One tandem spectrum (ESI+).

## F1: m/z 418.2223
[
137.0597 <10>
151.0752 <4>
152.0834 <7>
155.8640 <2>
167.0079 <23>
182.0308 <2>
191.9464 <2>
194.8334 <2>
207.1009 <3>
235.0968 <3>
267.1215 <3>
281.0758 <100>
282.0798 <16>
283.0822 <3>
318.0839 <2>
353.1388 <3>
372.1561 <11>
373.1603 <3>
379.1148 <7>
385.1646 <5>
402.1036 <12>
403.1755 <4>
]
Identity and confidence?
No confident match or formula.
